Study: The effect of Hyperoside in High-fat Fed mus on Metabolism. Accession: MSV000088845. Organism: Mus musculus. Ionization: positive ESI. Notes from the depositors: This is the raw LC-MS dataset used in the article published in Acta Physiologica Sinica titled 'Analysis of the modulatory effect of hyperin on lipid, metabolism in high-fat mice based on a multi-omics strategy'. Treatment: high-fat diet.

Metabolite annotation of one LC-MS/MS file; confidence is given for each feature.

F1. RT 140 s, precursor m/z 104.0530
strong (>30%): 61.0113 [C2H5S+ (loss of C2H5N)] 56.0502 [C3H6N+ (loss of CH4S)]
medium (5-30%): 58.0659 [C3H8N+ (loss of CH2S)]
weak (<5%): 86.0604 87.0445 62.0607
ID: Ion formula C4H10NS+; adduct and structure open. Possibly formed in the source. (p = 1.00)

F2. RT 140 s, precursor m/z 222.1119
strong (>30%): 222.1121 [precursor] 178.1223 [C11H16NO+ (loss of CO2)] 58.0658 [C3H8N+ (loss of C9H8O3)] 126.0550 [C6H8NO2+ (loss of C6H8O)] 119.0493 [C8H7O+ (loss of C4H9NO2)]
medium (5-30%): 138.0548 [C7H8NO2+ (loss of C5H8O)] 144.0655 [C6H10NO3+ (loss of C6H6)] 163.0385 [C9H7O3+ (loss of C3H9N)] 186.0759 168.0651 [C8H10NO3+ (loss of C4H6)] 84.0447 [C4H6NO+ (loss of C8H10O2)] 111.0805 [C7H11O+ (loss of C5H5NO2)] 57.0705 [C4H9+ (loss of C8H7NO3)] 194.1620 204.0862 95.0858 [C7H11+ (loss of C5H5NO3)] 165.0908 [C10H13O2+ (loss of C2H3NO)]
weak (<5%): 178.0973
ID: Ion formula C12H16NO3+; adduct and structure open. (p = 1.00)

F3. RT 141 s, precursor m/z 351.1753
strong (>30%): 267.1333 [C13H19N2O4+ (loss of CH8O4)] 128.0706 [C6H10NO2+]
medium (5-30%): 297.1436 [C14H21N2O5+ (loss of 3 H2O)] 333.1641 315.1542 [C14H23N2O6+ (loss of 2 H2O)] 110.0603 [C6H8NO+] 72.0813 [C4H10N+] 130.0862 [C6H12NO2+] 189.1239 [C8H17N2O3+ (loss of C6H10O5)] 170.0809 [C8H12NO3+ (loss of C6H15NO5)] 101.0600 [C5H9O2+]
weak (<5%): 351.1723 [precursor] 219.0342 282.0924 84.0812 279.1318 201.1223 268.1376
ID: Likely formula C14H26N2O8 ([M+H]+, ion C14H27N2O8+). (p = 0.96)

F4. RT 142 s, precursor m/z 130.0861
strong (>30%): 70.0657 [C4H8N+ (loss of C2H4O2)] 130.0864 [precursor] 84.0812 [C5H10N+ (loss of CH2O2)] 97.0079
medium (5-30%): 84.0448 [C4H6NO+ (loss of C2H6O)] 71.0497 [C4H7O+ (loss of C2H5NO)] 60.0563 120.0237 74.0241 [C2H4NO2+ (loss of C4H8)] 70.9423
weak (<5%): 85.0288 [C4H5O2+ (loss of C2H7N)] 88.0760 87.0043 112.0758 56.0502 85.0651 114.0913 78.9974
ID: Ion formula C6H12NO2+; adduct and structure open. (p = 0.99)

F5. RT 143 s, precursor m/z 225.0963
strong (>30%): 93.0549 [C3H9O3+ (loss of C5H8O4)] 73.0289 [C3H5O2+ (loss of C5H12O5)] 57.0342 [C3H5O+ (loss of C5H12O6)] 115.0390 [C5H7O3+ (loss of C3H10O4)] 97.0286 [C5H5O2+ (loss of C3H12O5)] 75.0445 [C3H7O2+ (loss of C5H10O5)]
medium (5-30%): 171.0649 [C8H11O4+ (loss of 3 H2O)] 69.0341 [C4H5O+ (loss of C4H12O6)] 103.0391 [C4H7O3+ (loss of C4H10O4)] 85.0287 [C4H5O2+ (loss of C4H12O5)] 133.0494 [C5H9O4+ (loss of C3H8O3)] 95.0859 [C7H11+ (loss of CH6O7)] 81.0702 [C6H9+ (loss of C2H8O7)] 61.0292 [C2H5O2+ (loss of C6H12O5)] 201.9734 109.1011 83.0859 [C6H11+ (loss of C2H6O7)] 57.0705 [C4H9+ (loss of C4H8O7)]
ID: Likely formula C8H16O7 ([M+H]+, ion C8H17O7+). (p = 0.96).
Candidates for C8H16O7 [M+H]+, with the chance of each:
- 2-(2,3-dihydroxypropoxy)-5-(hydroxymethyl)oxolane-3,4-diol, OCC(O)COC1OC(CO)C(O)C1O (0.19)
- 2-(2,3-dihydroxypropoxy)oxane-3,4,5-triol, OCC(O)COC1OCC(O)C(O)C1O (0.10)
- 2-(1,3-dihydroxypropan-2-yloxy)oxane-3,4,5-triol, OCC(CO)OC1OCC(O)C(O)C1O (0.05)
- something else (0.66)

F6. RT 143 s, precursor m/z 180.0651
strong (>30%): 152.0703 [C8H10NO2+ (loss of CO)] 108.0446 [C6H6NO+ (loss of C3H4O2)] 180.0654 [precursor] 134.0599 [C8H8NO+ (loss of CH2O2)]
medium (5-30%): 134.0962 129.9788 111.9681 157.9738 117.9796 161.9694 132.9666 81.0703 [C6H9+ (loss of C3HNO3)] 162.0911 95.0860 106.0653 [C7H8N+ (loss of C2H2O3)] 73.0289 [C3H5O2+ (loss of C6H5NO)] 133.9745 162.0759
ID: Ion formula C9H10NO3+; adduct and structure open. (p = 1.00).
Candidates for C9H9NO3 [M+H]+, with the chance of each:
- Hippuric acid, O=C(O)CNC(=O)c1ccccc1 (0.06)
- CC1C(=O)OCc2ccc(C=O)n21 (0.06)
- N-(3,4-dihydroxyphenyl)prop-2-enamide, C=CC(=O)Nc1ccc(O)c(O)c1 (0.04)
- something else (0.84)

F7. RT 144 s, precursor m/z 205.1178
strong (>30%): 76.0762 [C3H10NO+ (loss of C5H7NO3)] 188.0915 [C8H14NO4+ (loss of NH3)] 149.0231 58.0658 [C3H8N+ (loss of C5H9NO4)]
medium (5-30%): 142.0861 [C7H12NO2+ (loss of CH5NO2)] 84.0448 [C4H6NO+ (loss of C4H11NO3)] 187.1074 [C8H15N2O3+ (loss of H2O)] 130.0497 [C5H8NO3+ (loss of C3H9NO)] 205.1181 [precursor] 181.9505 163.9401 170.0808 [C8H12NO3+ (loss of H2O + NH3)] 57.0706 [C4H9+ (loss of C4H8N2O4)] 126.0548 [C6H8NO2+ (loss of C2H9NO2)] 146.9611
weak (<5%): 95.0861 [C7H11+ (loss of CH6N2O4)] 128.9506 109.1014
ID: Likely formula C8H16N2O4 ([M+H]+, ion C8H17N2O4+). Class: Carboxylic acids and derivatives. (p = 0.95)

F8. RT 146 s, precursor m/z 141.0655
strong (>30%): 123.0552 [C6H7N2O+ (loss of H2O)]
medium (5-30%): 141.0655 [precursor] 81.0451 [C4H5N2+ (loss of C2H4O2)] 95.0606 [C5H7N2+ (loss of CH2O2)]
weak (<5%): 113.9638
ID: Likely formula C6H8N2O2 ([M+H]+, ion C6H9N2O2+). Class: Azoles. (p = 0.99).
Candidates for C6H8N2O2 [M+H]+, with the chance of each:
- imidazole propionate, O=C(O)CCc1c[nH]cn1 (0.26)
- 2-(1,2-dihydropyrazin-2-yl)acetic acid, O=C(O)CC1C=NC=CN1 (0.05)
- something else (0.69)

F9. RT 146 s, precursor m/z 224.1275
strong (>30%): 224.1276 [precursor] 165.0544 [C9H9O3+ (loss of C3H9N)]
medium (5-30%): 121.0648 [C8H9O+ (loss of C4H9NO2)] 93.0701 [C7H9+ (loss of C5H9NO3)] 58.0658 [C3H8N+ (loss of C9H10O3)] 60.0814 [C3H10N+ (loss of C9H8O3)]
weak (<5%): 79.0547 [C6H7+ (loss of C6H11NO3)] 91.0544
ID: Ion formula C12H18NO3+; adduct and structure open. (p = 1.00)

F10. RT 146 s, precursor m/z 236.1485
strong (>30%): 218.1382 [C10H20NO4+ (loss of H2O)] 162.0758 [C6H12NO4+ (loss of C4H10O)]
medium (5-30%): 236.1490 [precursor] 144.0652
weak (<5%): 165.1019 72.0813 57.0703 97.0287 154.0859
ID: Likely formula C10H21NO5 ([M+H]+, ion C10H22NO5+). Class: Organooxygen compounds. (p = 0.99).
Candidates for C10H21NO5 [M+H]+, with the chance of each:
- CC(C)(C)NC(C=O)C(O)C(O)C(O)CO (in silico) (0.07)
- 3-(tert-butylamino)-6-(hydroxymethyl)oxane-2,4,5-triol, CC(C)(C)NC1C(O)OC(CO)C(O)C1O (0.03)
- something else (0.90)

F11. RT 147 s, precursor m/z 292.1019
strong (>30%): 121.0284 [C7H5O2+ (loss of C4H13NO6)] 167.0337 [C8H7O4+ (loss of C3H11NO4)] 197.0444 [C9H9O5+ (loss of C2H9NO3)] 60.0451 [C2H6NO+]
medium (5-30%): 196.0603 [C9H10NO4+ (loss of C2H8O4)] 214.0707 [C9H12NO5+ (loss of C2H6O3)] 179.0336 [C9H7O4+ (loss of C2H11NO4)] 274.0922 [C11H16NO7+ (loss of H2O)] 103.0391 [C4H7O3+ (loss of C7H11NO5)] 151.0386 [C8H7O3+ (loss of C3H11NO5)] 232.0810 [C9H14NO6+ (loss of C2H4O2)] 166.0497 [C8H8NO3+ (loss of C3H10O5)] 150.0548 [C8H8NO2+ (loss of C3H10O6)] 178.0495 [C9H8NO3+ (loss of C2H10O5)] 172.0600 [C7H10NO4+ (loss of C4H8O4)] 123.0440 [C7H7O2+ (loss of C4H11NO6)] 126.0549 [C6H8NO2+ (loss of C5H10O6)] 292.1020 [precursor]
ID: Ion formula C11H18NO8+; adduct and structure open. (p = 1.00)

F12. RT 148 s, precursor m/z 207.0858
strong (>30%): 69.0340 [C4H5O+ (loss of C4H10O5)] 83.0495 [C5H7O+ (loss of C3H8O5)] 129.0545 [C6H9O3+ (loss of C2H6O3)] 111.0442 [C6H7O2+ (loss of C2H8O4)] 81.0339 [C5H5O+ (loss of C3H10O5)] 85.0287 [C4H5O2+ (loss of C4H10O4)] 99.0443 [C5H7O2+ (loss of C3H8O4)]
medium (5-30%): 57.0342 [C3H5O+ (loss of C5H10O5)] 87.0445 [C4H7O2+ (loss of C4H8O4)] 61.0291 [C2H5O2+ (loss of C6H10O4)] 55.0550 [C4H7+ (loss of C4H8O6)] 189.0759 [C8H13O5+ (loss of H2O)] 125.0707 71.0496 [C4H7O+ (loss of C4H8O5)] 91.0393 [C3H7O3+ (loss of C5H8O3)] 73.0289 [C3H5O2+ (loss of C5H10O4)] 189.1021 135.0912
ID: Ion formula C8H15O6+; adduct and structure open. (p = 1.00).
Candidates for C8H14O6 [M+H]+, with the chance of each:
- CC(=O)OC1COC(CO)C(O)C1O (0.17)
- CC(=O)OC1C(CO)OCC(O)C1O (0.09)
- [(4R)-3,5-dihydroxy-2-(hydroxymethyl)oxan-4-yl] acetate, CC(=O)OC1C(O)COC(CO)C1O (0.08)
- something else (0.66)

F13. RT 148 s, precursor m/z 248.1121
strong (>30%): 248.1124 [precursor] 188.0915 [C8H14NO4+ (loss of C2H4O2)] 170.0809 [C8H12NO3+ (loss of C2H6O3)] 104.0708 [C4H10NO2+ (loss of C6H8O4)]
medium (5-30%): 212.0915 [C10H14NO4+ (loss of 2 H2O)] 152.0701 [C8H10NO2+ (loss of C2H8O4)] 74.0605 [C3H8NO+ (loss of C7H10O5)] 230.1009 86.0604 [C4H8NO+ (loss of C6H10O5)] 87.0444 [C4H7O2+ (loss of C6H11NO4)] 200.0915 [C9H14NO4+ (loss of CH4O2)] 97.0284 [C5H5O2+ (loss of C5H13NO4)] 128.0704 [C6H10NO2+ (loss of C4H8O4)] 117.0546 [C5H9O3+ (loss of C5H9NO3)] 62.0606 [C2H8NO+ (loss of C8H10O5)] 116.0704 [C5H10NO2+ (loss of C5H8O4)] 206.1020 [C8H16NO5+ (loss of C2H2O)]
weak (<5%): 114.0550 [C5H8NO2+ (loss of C5H10O4)]
ID: Ion formula C10H18NO6+; adduct and structure open. (p = 1.00)

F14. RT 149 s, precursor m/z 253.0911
strong (>30%): 129.0546 [C6H9O3+ (loss of C3H8O5)] 189.0756 [C8H13O5+ (loss of CH2O2 + H2O)] 69.0341 [C4H5O+ (loss of C5H12O7)] 111.0441 [C6H7O2+ (loss of C3H10O6)] 83.0495 [C5H7O+ (loss of C4H10O7)] 95.0858 [C7H11+ (loss of C2H6O8)]
medium (5-30%): 207.0862 [C8H15O6+ (loss of CH2O2)] 81.0703 [C6H9+ (loss of C3H8O8)] 81.0339 [C5H5O+ (loss of C4H12O7)] 99.0442 [C5H7O2+ (loss of C4H10O6)] 85.0287 [C4H5O2+ (loss of C5H12O6)] 109.1014 137.0453 [C4H9O5+ (loss of C5H8O3)] 91.0392 [C3H7O3+ (loss of C6H10O5)] 71.0497 [C4H7O+ (loss of C5H10O7)] 57.0341 [C3H5O+ (loss of C6H12O7)] 83.0859 [C6H11+ (loss of C3H6O8)] 57.0706 [C4H9+ (loss of C5H8O8)]
ID: Likely formula C9H16O8 ([M+H]+, ion C9H17O8+). (p = 0.97).
Candidates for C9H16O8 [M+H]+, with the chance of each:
- [(2R,3R,4R,5R)-2,3,4,5,6-pentahydroxyhexyl] 2-oxopropanoate, CC(=O)C(=O)OCC(O)C(O)C(O)C(O)CO (0.24)
- something else (0.76)

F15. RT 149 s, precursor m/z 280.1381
strong (>30%): 149.0231 [C8H5O3+ (loss of C3H17NO4)] 130.0862 [C6H12NO2+ (loss of C5H10O5)] 262.1281 [C11H20NO6+ (loss of H2O)] 244.1175 [C11H18NO5+ (loss of 2 H2O)] 216.1226 [C10H18NO4+ (loss of CH2O2 + H2O)] 150.0265
medium (5-30%): 118.0862 [C5H12NO2+ (loss of C6H10O5)] 57.0706 [C4H9+] 234.1335 [C10H20NO5+ (loss of CH2O2)] 72.0812 [C4H10N+] 196.0973 [C10H14NO3+ (loss of CH8O4)] 84.0811 [C5H10N+ (loss of C6H12O7)] 192.0484 198.1123 [C10H16NO3+ (loss of CH6O4)] 102.0918 [C5H12NO+ (loss of C6H10O6)]
weak (<5%): 280.1366 [precursor] 97.0286 [C5H5O2+ (loss of C6H17NO5)] 191.0451
ID: Likely formula C11H21NO7 ([M+H]+, ion C11H22NO7+). Class: Carboxylic acids and derivatives. (p = 0.97)

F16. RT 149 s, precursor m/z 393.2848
strong (>30%): 129.1386 [C7H17N2+] 319.2006 [C18H27N2O3+ (loss of C3H10N2)] 248.1277 [C14H18NO3+ (loss of C7H19N3)] 393.2846 [precursor]
medium (5-30%): 112.1122 [C7H14N+] 191.0699 [C11H11O3+] 155.1175 [C8H15N2O+] 98.0966 [C6H12N+] 169.1337 [C9H17N2O+] 128.0707 [C6H10NO2+] 100.0760 [C5H10NO+] 84.0814 [C5H10N+] 171.1485 [C9H19N2O+] 229.2022 [C11H25N4O+ (loss of C10H12O2)] 214.1915 [C11H24N3O+ (loss of C10H13NO2)] 130.0856 [C6H12NO2+]
weak (<5%): 110.0603 279.1330
ID: Likely formula C21H36N4O3 ([M+H]+, ion C21H37N4O3+). (p = 0.92).
Candidates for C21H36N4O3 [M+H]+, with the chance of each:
- COc1ccc(C=CC(=O)NCCCNCCCCNCCCN)cc1OC (in silico) (0.15)
- something else (0.85)

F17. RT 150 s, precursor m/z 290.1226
strong (>30%): 290.1228 [precursor] 272.1123 [C12H18NO6+ (loss of H2O)]
medium (5-30%): 128.0705 [C6H10NO2+ (loss of C6H10O5)] 254.1015 [C12H16NO5+ (loss of 2 H2O)] 244.1172 [C11H18NO5+ (loss of CH2O2)]
weak (<5%): 140.0706 [C7H10NO2+ (loss of C5H10O5)] 142.0860 [C7H12NO2+ (loss of C5H8O5)] 111.0442 [C6H7O2+ (loss of C6H13NO5)] 82.0654 [C5H8N+] 85.0286 [C4H5O2+] 84.0811 [C5H10N+] 208.0954 200.0915 [C9H14NO4+ (loss of C3H6O3)] 158.0804 [C7H12NO3+ (loss of C5H8O4)] 97.0285 224.0903 226.1068 130.0858
ID: Ion formula C12H20NO7+; adduct and structure open. (p = 0.99)

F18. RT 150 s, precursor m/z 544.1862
strong (>30%): 111.0440 [C6H7O2+] 83.0495 [C5H7O+] 171.0647 [C8H11O4+] 153.0544 [C8H9O3+] 141.0179 [C6H5O4+] 129.0544 [C6H9O3+] 157.0491 [C7H9O4+]
medium (5-30%): 181.0492 [C9H9O4+] 231.0857 [C10H15O6+] 127.0390 [C6H7O3+] 135.0438 [C8H7O2+] 85.0288 [C4H5O2+] 71.0132 [C3H3O2+] 189.0756 [C8H13O5+] 109.0288 [C6H5O2+] 150.0582 213.0750 [C10H13O5+] 99.0444 [C5H7O2+]
ID: Likely formula C20H30O16 ([M+NH4]+, ion C20H34NO16+). (p = 0.96)

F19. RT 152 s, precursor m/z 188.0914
strong (>30%): 188.0914 [precursor] 128.0705 [C6H10NO2+ (loss of C2H4O2)] 142.0861 [C7H12NO2+ (loss of CH2O2)]
medium (5-30%): 142.0497 [C6H8NO3+ (loss of C2H6O)] 84.0448 [C4H6NO+ (loss of C4H8O3)] 114.0551 [C5H8NO2+ (loss of C3H6O2)] 129.0546 [C6H9O3+ (loss of C2H5NO)] 170.0804 [C8H12NO3+ (loss of H2O)] 111.0442 [C6H7O2+ (loss of C2H7NO2)] 130.0499 [C5H8NO3+ (loss of C3H6O)] 100.0760 [C5H10NO+ (loss of C3H4O3)]
weak (<5%): 131.9742 126.0547 [C6H8NO2+ (loss of C2H6O2)] 72.0813 [C4H10N+ (loss of C4H4O4)] 170.1168 82.0655 [C5H8N+ (loss of C3H6O4)] 146.0808 [C6H12NO3+ (loss of C2H2O)] 126.0911 [C7H12NO+ (loss of CH2O3)]
ID: Ion formula C8H14NO4+; adduct and structure open. (p = 1.00) Possibly an in-source product of F13.

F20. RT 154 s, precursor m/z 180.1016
strong (>30%): 180.1016 [precursor]
medium (5-30%): 134.0963 [C9H12N+ (loss of CH2O2)] 152.0704 [C8H10NO2+ (loss of C2H4)] 108.0446 [C6H6NO+ (loss of C4H8O)] 152.1067 [C9H14NO+ (loss of CO)]
weak (<5%): 116.0530 134.0599 [C8H8NO+ (loss of C2H6O)] 129.9789 157.9736 162.0573 111.9685 162.0903 [C10H12NO+ (loss of H2O)] 74.0242 [C2H4NO2+ (loss of C8H10)] 163.0610 178.0860 68.0500 [C4H6N+ (loss of C6H8O2)] 161.9694 106.0651 [C7H8N+ (loss of C3H6O2)]
ID: Likely formula C10H13NO2 ([M+H]+, ion C10H14NO2+). (p = 0.92)

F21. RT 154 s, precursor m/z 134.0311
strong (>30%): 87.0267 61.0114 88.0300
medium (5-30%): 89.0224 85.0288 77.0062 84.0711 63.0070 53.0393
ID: No annotation.

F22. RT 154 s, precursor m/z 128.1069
strong (>30%): 82.0656 [C5H8N+ (loss of C2H6O)] 128.1069 [precursor]
medium (5-30%): 55.0550 [C4H7+ (loss of C3H7NO)] 100.0759 [C5H10NO+ (loss of C2H4)] 83.0496 [C5H7O+ (loss of C2H7N)] 86.0605 [C4H8NO+ (loss of C3H6)] 100.0246 105.0034 118.0350 101.0599 111.0442 110.0317
weak (<5%): 110.0601 70.0658 [C4H8N+ (loss of C3H6O)] 84.0811 [C5H10N+ (loss of C2H4O)] 55.9351 83.0860 [C6H11+ (loss of CH3NO)] 123.0141
ID: Ion formula C7H14NO+; adduct and structure open. (p = 0.98).
Candidates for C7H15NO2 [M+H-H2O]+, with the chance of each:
- 2-Aminoheptanoic acid, CCCCCC(N)C(=O)O (0.07)
- 2-amino-4-methylhexanoic acid, CCC(C)CC(N)C(=O)O (0.03)
- something else (0.90)

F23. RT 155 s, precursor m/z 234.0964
strong (>30%): 216.0864 [C9H14NO5+ (loss of H2O)] 130.0498 [C5H8NO3+ (loss of C4H8O3)] 152.0704 [C8H10NO2+ (loss of CH6O4)]
medium (5-30%): 234.0967 [precursor] 84.0448 [C4H6NO+ (loss of C5H10O5)] 142.0495 [C6H8NO3+ (loss of C3H8O3)] 198.0757 [C9H12NO4+ (loss of 2 H2O)] 224.0259 217.1067 124.0757 [C7H10NO+ (loss of C2H6O5)] 170.0810 [C8H12NO3+ (loss of CH2O2 + H2O)] 114.0548 [C5H8NO2+ (loss of C4H8O4)] 188.0917 [C8H14NO4+ (loss of CH2O2)] 87.0445 [C4H7O2+ (loss of C5H9NO4)] 173.0809 [C8H13O4+ (loss of CH3NO2)]
weak (<5%): 128.0708 [C6H10NO2+ (loss of C3H6O4)] 216.1223 144.0659 [C6H10NO3+ (loss of C3H6O3)]
ID: Likely formula C9H15NO6 ([M+H]+, ion C9H16NO6+). (p = 0.95).
Candidates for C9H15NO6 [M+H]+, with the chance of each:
- O=C(O)C1CCC(=O)N1CC(O)C(O)CO (in silico) (0.11)
- O=C(O)C1CC(=O)N(C(CO)(CO)CO)C1 (0.04)
- something else (0.85)

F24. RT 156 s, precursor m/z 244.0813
strong (>30%): 130.0497 [C5H8NO3+ (loss of C5H6O3)] 97.0287 [C5H5O2+ (loss of C5H9NO4)] 226.0703 [C10H12NO5+ (loss of H2O)] 180.0648 [C9H10NO3+ (loss of CH2O2 + H2O)]
medium (5-30%): 84.0448 [C4H6NO+ (loss of C6H8O5)] 174.9691 226.1204 153.9939 244.0787 [precursor] 169.0606 70.0655 [C4H8N+ (loss of C6H6O6)] 113.0598 [C6H9O2+ (loss of C4H5NO4)] 215.9950 84.0812 [C5H10N+ (loss of C5H4O6)] 113.9638 162.0552 [C9H8NO2+ (loss of CH6O4)] 142.0497 [C6H8NO3+ (loss of C4H6O3)] 161.9663
ID: Likely formula C10H13NO6 ([M+H]+, ion C10H14NO6+). Class: Carboxylic acids and derivatives. (p = 0.90)

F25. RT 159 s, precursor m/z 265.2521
strong (>30%): 95.0858 [C7H11+ (loss of C11H22O)] 247.2415 [C18H31+ (loss of H2O)] 83.0860 [C6H11+ (loss of C12H22O)] 97.1016 [C7H13+ (loss of C11H20O)] 265.2513 [precursor] 81.0702 [C6H9+ (loss of C12H24O)] 69.0704 [C5H9+ (loss of C13H24O)] 97.0286 109.1011 [C8H13+ (loss of C10H20O)] 121.1012 [C9H13+ (loss of C9H20O)] 135.1167 [C10H15+ (loss of C8H18O)] 149.1326 [C11H17+ (loss of C7H16O)] 73.0289 57.0706 [C4H9+] 111.1171 [C8H15+ (loss of C10H18O)]
medium (5-30%): 122.0714 123.1170 [C9H15+ (loss of C9H18O)] 107.0857 [C8H11+ (loss of C10H22O)]
ID: Precursor ion composition C18H33O+; no structure assigned.

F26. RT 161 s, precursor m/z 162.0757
strong (>30%): 120.0655 [C4H10NO3+ (loss of C2H2O)] 139.0180 126.0549 [C6H8NO2+ (loss of 2 H2O)] 144.0653 [C6H10NO3+ (loss of H2O)] 74.0605 [C3H8NO+ (loss of C3H4O3)] 102.0552 [C4H8NO2+ (loss of C2H4O2)]
medium (5-30%): 144.0233 117.9799 162.0759 [precursor] 116.0528 116.0705 [C5H10NO2+ (loss of CH2O2)] 132.9666 98.0602 [C5H8NO+ (loss of CH2O2 + H2O)] 121.0074 139.9818 56.0501 [C3H6N+ (loss of C3H6O4)] 116.9724 84.9601
ID: Likely formula C6H11NO4 ([M+H]+, ion C6H12NO4+). Class: Carboxylic acids and derivatives. (p = 0.95).
Candidates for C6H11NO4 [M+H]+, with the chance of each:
- N-acetyl-threonine, CC(=O)NC(C(=O)O)C(C)O (0.10)
- something else (0.90)

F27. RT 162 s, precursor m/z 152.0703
strong (>30%): 135.0440 [C8H7O2+ (loss of NH3)] 110.0351 107.0494 [C7H7O+ (loss of CH3NO)]
medium (5-30%): 152.0703 [precursor] 106.0490 128.0454 134.0599 [C8H8NO+ (loss of H2O)] 106.0652 [C7H8N+ (loss of CH2O2)] 79.0547 [C6H7+ (loss of C2H3NO2)] 56.0503 [C3H6N+ (loss of C5H4O2)] 59.0737 89.0601 102.0553 [C4H8NO2+ (loss of C4H2)]
weak (<5%): 97.0091 125.0594 [C7H9O2+ (loss of HCN)] 110.0599 111.9686 124.0758
ID: Ion formula C8H10NO2+; adduct and structure open. (p = 1.00).
Candidates, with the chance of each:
- Phenylglycine, NC(C(=O)O)c1ccccc1 as [M+H]+ (0.30)
- Norepinephrine, NCC(O)c1ccc(O)c(O)c1 as [M+H-H2O]+ (0.07)
- something else (0.63)

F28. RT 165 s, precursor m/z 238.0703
strong (>30%): 192.0652 [C10H10NO3+ (loss of CH2O2)] 238.0704 [precursor] 109.0285 [C6H5O2+ (loss of C5H7NO3)] 154.0496 [C7H8NO3+ (loss of C4H4O2)] 164.0703 [C9H10NO2+ (loss of C2H2O3)]
medium (5-30%): 194.0963 142.0497 [C6H8NO3+ (loss of C5H4O2)] 97.0287 [C5H5O2+ (loss of C6H7NO3)] 195.0993 114.0548 [C5H8NO2+ (loss of C6H4O3)] 210.0755 [C10H12NO4+ (loss of CO)] 59.0498 [C3H7O+ (loss of C8H5NO4)] 81.0340 [C5H5O+ (loss of C6H7NO4)] 69.0705 [C5H9+ (loss of C6H3NO5)] 84.0449 [C4H6NO+ (loss of C7H6O4)] 95.0857 121.1010 130.0497 [C5H8NO3+ (loss of C6H4O2)]
ID: Ion formula C11H12NO5+; adduct and structure open. (p = 0.99)

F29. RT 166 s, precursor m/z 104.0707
strong (>30%): 58.0658 [C3H8N+ (loss of CH2O2)] 61.0113 56.0502 [C3H6N+ (loss of CH4O2)]
medium (5-30%): 86.0604 [C4H8NO+ (loss of H2O)] 87.0443 [C4H7O2+ (loss of NH3)] 104.0710 [precursor] 62.0607 [C2H8NO+ (loss of C2H2O)] 60.0813 [C3H10N+ (loss of CO2)]
weak (<5%): 86.0969 61.0402 85.0289 86.0322 60.0449 69.0339
ID: Likely formula C4H9NO2 ([M+H]+, ion C4H10NO2+). Class: Carboxylic acids and derivatives. (p = 0.95).
Candidates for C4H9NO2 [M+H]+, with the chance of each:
- 2-aminobutyric acid, CCC(N)C(=O)O (0.10)
- N-Ethylglycine, CCNCC(=O)O (0.03)
- Dimethylglycine, CN(C)CC(=O)O (0.03)
- something else (0.84)
